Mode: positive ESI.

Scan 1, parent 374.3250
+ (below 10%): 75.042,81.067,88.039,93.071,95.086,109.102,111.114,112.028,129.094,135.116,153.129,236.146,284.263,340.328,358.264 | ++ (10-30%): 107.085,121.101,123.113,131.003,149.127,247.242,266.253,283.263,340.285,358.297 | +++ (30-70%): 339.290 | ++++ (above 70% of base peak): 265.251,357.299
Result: Ion formula C21H44NO4+; adduct and structure open. Class: Glycerolipids. (p = 1.00). Elutes at 9.7 min.
Assigned peaks: 95.086 = C7H11+ | 107.085 = C8H11+ | 109.102 = C8H13+ | 121.101 = C9H13+ | 135.116 = C10H15+ | 247.242 = C18H31+ | 265.251 = C18H33O+ | 283.263 = C18H35O2+ loss of C3H9NO2 | 339.290 = C21H39O3+ loss of H2O + NH3 | 340.285 = C20H38NO3+ loss of CH6O | 357.299 = C21H41O4+ loss of NH3

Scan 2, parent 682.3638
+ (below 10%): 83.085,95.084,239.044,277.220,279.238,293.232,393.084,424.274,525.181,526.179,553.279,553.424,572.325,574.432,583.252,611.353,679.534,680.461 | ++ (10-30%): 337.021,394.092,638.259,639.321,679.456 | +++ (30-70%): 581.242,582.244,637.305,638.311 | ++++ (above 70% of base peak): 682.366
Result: Best formula C39H45F2N7O2 as [M+H]+; not identified further. Elutes at 10.3 min.
Assigned peaks: 83.085 = C6H11+ | 95.084 = C7H11+ | 277.220 = C13H27F2N4+ | 393.084 = C25H11F2N2O+ | 394.092 = C23H10F2N5+ | 525.181 = C29H23F2N6O2+ | 526.179 = C28H22F2N7O2+ | 581.242 = C33H31F2N6O2+ | 582.244 = C32H30F2N7O2+ | 583.252 = C32H31F2N7O2+• | 637.305 = C37H39F2N6O2+ loss of C2H7N | 638.311 = C37H40F2N6O2+• | 639.321 = C37H41F2N6O2+ loss of C2H5N | 682.366 = C39H46F2N7O2+ (precursor)

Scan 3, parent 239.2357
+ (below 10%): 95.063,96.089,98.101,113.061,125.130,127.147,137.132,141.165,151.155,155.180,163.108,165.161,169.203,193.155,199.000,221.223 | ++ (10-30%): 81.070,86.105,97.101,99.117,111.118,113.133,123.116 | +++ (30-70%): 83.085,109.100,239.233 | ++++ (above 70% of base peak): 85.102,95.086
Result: Ion formula C16H31O+; adduct and structure open. (p = 1.00). Elutes at 10.3 min.
Assigned peaks: 81.070 = C6H9+ | 83.085 = C6H11+ | 85.102 = C6H13+ | 95.086 = C7H11+ | 97.101 = C7H13+ | 99.117 = C7H15+ | 109.100 = C8H13+ | 111.118 = C8H15+ | 113.133 = C8H17+ | 123.116 = C9H15+ | 127.147 = C9H19+ | 137.132 = C10H17+ | 155.180 = C11H23+ loss of C5H8O

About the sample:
Source: Mus musculus
Instrument: maXis
Extract: ethanol-water (9:1)
Health: NASH, obesity, HCC
Genotype: wild type
Time: 11 months
Material: feces
Antibiotics: none
Strain: C57Bl/6
Treatment: high-fat diet
Method: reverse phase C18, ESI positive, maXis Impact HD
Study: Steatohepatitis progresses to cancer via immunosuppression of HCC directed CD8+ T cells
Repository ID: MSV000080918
